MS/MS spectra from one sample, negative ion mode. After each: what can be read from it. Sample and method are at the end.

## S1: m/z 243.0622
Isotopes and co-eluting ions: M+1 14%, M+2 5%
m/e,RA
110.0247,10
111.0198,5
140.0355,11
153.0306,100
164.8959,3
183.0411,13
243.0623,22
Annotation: Pseudouridine, C9H12N2O6, [M-H]-, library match (level 2). SMILES OCC1OC(c2cnc(O)nc2O)C(O)C1O. Compound class: Nucleosides, nucleotides, and analogues / Nucleoside and nucleotide analogues. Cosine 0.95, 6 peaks. Retention time: 422 s. Collision energy 40.
Peak formulas, by exact mass: 243.0623 C9H11N2O6- (precursor); 183.0411 C7H7N2O4- (C2H4O2 lost); 153.0306 C6H5N2O3- (C3H6O3 lost); 140.0355 C6H6NO3-; 111.0198 C4H3N2O2-; 110.0247 C5H4NO2-

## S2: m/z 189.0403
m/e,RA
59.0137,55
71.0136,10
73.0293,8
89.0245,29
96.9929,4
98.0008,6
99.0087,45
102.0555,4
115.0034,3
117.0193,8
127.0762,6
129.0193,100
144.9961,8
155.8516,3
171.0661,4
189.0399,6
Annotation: Composition C7H9O6-; not identified further. This ion alone may not settle the call. Retention time: 419 s. Collision energy 40.
Peak formulas, by exact mass: 189.0399 C7H9O6- (precursor); 129.0193 C5H5O4- (C2H4O2 lost); 117.0193 C4H5O4- (C3H4O2 lost); 99.0087 C4H3O3- (C3H6O3 lost); 89.0245 C3H5O3-; 73.0293 C3H5O2-; 71.0136 C3H3O2-; 59.0137 C2H3O2-

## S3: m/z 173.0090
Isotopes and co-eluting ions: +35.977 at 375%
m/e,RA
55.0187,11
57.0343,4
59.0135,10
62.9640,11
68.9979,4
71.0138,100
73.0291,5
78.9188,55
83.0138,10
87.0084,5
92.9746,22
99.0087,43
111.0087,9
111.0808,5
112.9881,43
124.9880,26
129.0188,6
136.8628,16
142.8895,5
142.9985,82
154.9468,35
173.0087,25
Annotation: Composition C6H5O6-; not identified further. Retention time: 421 s. Collision energy 40.
Peak formulas, by exact mass: 173.0087 C6H5O6- (precursor); 142.9985 C5H3O5- (CH2O lost); 129.0188 C5H5O4- (CO2 lost); 112.9881 C4HO4- (C2H4O2 lost); 111.0087 C5H3O3- (CH2O3 lost); 99.0087 C4H3O3- (C2H2O3 lost); 87.0084 C3H3O3- (C3H2O3 lost); 83.0138 C4H3O2- (C2H2O4 lost); 73.0291 C3H5O2- (C3O4 lost); 71.0138 C3H3O2-; 68.9979 C3HO2-; 59.0135 C2H3O2-; 57.0343 C3H5O-; 55.0187 C3H3O-

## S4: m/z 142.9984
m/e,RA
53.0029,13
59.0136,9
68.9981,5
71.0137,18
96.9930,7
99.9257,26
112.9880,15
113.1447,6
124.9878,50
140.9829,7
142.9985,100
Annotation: Composition C5H3O5-; not identified further. Retention time: 421 s. Collision energy 40.
Peak formulas, by exact mass: 142.9985 C5H3O5- (precursor); 112.9880 C4HO4- (CH2O lost); 96.9930 C4HO3- (CH2O2 lost); 71.0137 C3H3O2- (C2O3 lost); 68.9981 C3HO2- (C2H2O3 lost); 59.0136 C2H3O2- (C3O3 lost); 53.0029 C3HO- (C2H2O4 lost)

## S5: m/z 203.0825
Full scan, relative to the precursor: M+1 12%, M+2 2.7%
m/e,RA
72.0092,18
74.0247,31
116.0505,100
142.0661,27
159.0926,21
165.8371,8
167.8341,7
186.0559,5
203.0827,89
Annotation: [M-H]-, C11H12N2O2, NC(Cc1c[nH]c2ccccc12)C(=O)O, Tryptophan [level 2]. (Indoles and derivatives). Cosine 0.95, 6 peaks. Retention time: 415 s. Collision energy 40.
Peak formulas, by exact mass: 203.0827 C11H11N2O2- (precursor); 186.0559 C11H8NO2- (NH3 lost); 159.0926 C10H11N2- (CO2 lost); 142.0661 C10H8N- (CH3NO2 lost); 116.0505 C8H6N- (C3H5NO2 lost); 74.0247 C2H4NO2- glycinate; 72.0092 C2H2NO2-

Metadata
Instrument: Thermo Q Exactive HF-X Orbitrap
Method: data-dependent MS/MS, negative mode
Run type: pooled QC
Sample: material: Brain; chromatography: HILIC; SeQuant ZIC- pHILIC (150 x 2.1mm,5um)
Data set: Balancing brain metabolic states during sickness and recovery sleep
